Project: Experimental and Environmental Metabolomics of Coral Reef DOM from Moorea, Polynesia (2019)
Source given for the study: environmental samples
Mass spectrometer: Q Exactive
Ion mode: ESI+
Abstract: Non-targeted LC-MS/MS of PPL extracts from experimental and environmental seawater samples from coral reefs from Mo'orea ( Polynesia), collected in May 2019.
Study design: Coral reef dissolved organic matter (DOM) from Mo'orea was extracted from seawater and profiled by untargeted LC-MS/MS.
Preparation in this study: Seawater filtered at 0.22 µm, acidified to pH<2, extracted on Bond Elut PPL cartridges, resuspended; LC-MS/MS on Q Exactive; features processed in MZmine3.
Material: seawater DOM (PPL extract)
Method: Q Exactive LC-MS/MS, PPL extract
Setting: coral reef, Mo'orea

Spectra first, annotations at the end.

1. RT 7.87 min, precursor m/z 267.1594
93.0700 137 C7H9+
95.0856 116 C7H11+
97.0649 319 C6H9O+
123.0805 147 C8H11O+
139.0755 121 C8H11O2+
151.0756 148 C9H11O2+
151.1118 147 C10H15O+
189.1275 206 C13H17O+ loss of C2H6O3
193.1225 318 C12H17O2+ loss of C3H6O2
207.1381 999 C13H19O2+ loss of C2H4O2
217.1226 457 C14H17O2+ loss of CH6O2
235.1331 950 C14H19O3+ loss of CH4O
249.1487 142 C15H21O3+ loss of H2O
267.1593 864 precursor
2. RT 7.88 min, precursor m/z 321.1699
95.0856 323 C7H11+
107.0856 332 C8H11+
119.0857 322 C9H11+
159.1170 352 C12H15+
187.1118 290 C13H15O+
215.1432 313 C15H19O+
243.1383 383 C16H19O2+ loss of C2H6O3
257.1541 461 C17H21O2+ loss of CH2O2 + H2O
261.1487 329 C16H21O3+ loss of C2H4O2
275.1648 430 C17H23O3+ loss of CH2O2
285.1490 352 C18H21O3+ loss of 2 H2O
303.1596 769 C18H23O4+ loss of H2O
303.1963 396
321.1702 999 precursor
3. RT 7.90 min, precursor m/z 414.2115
109.0650 157 C7H9O+
119.0492 293 C8H7O+
192.1385 999 C12H18NO+
223.1152 785
301.1455 218
319.1561 215
333.1715 185
347.1509 189
351.1812 178 C19H27O6+ loss of CH5NO2
361.1663 162
361.2036 154
365.1622 233
379.1770 332
397.1852 158 C20H29O8+ loss of NH3
4. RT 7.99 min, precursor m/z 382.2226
79.0545 564 C6H7+
81.0701 797 C6H9+
93.0700 805 C7H9+
95.0856 622 C7H11+
105.0700 538 C8H9+
107.0857 484 C8H11+
121.1013 574 C9H13+
177.1276 509 C12H17O+
178.1310 498
192.1375 646 C12H18NO+
301.1802 525 C19H25O3+ loss of CH7NO3
329.1752 499 C20H25O4+ loss of 2 H2O + NH3
347.1861 999 C20H27O5+ loss of H2O + NH3
365.1972 582 C20H29O6+ loss of NH3
5. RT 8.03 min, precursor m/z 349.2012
81.0702 347 C6H9+
95.0857 384 C7H11+
107.0857 500 C8H11+
119.0857 385 C9H11+
145.1015 357 C11H13+
151.0757 351 C9H11O2+
161.0965 347 C11H13O+
271.1697 403 C18H23O2+ loss of C2H6O3
285.1855 459 C19H25O2+ loss of CH2O2 + H2O
303.1961 373 C19H27O3+ loss of CH2O2
313.1804 480 C20H25O3+ loss of 2 H2O
331.1544 433
331.1914 983 C20H27O4+ loss of H2O
349.2017 999 precursor

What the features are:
1 (267.1594): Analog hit: Methyl jasmonate | CCC=CCC1C(=O)CCC1CC(=O)OC | [M+H]+ | delta +42.0106 | +C2H2O. Likely C15H22O4, observed as [M+H]+. Treat the relationship as a lead only.
2 (321.1699): Ion C18H25O5+, likely [M+H]+ of C18H24O5; structure open.
3 (414.2115): Composition C20H32NO8+; not identified further.
4 (382.2226): Composition C20H32NO6+; not identified further.
5 (349.2012): Ion C20H29O5+, likely [M+H]+ of C20H28O5; structure open.
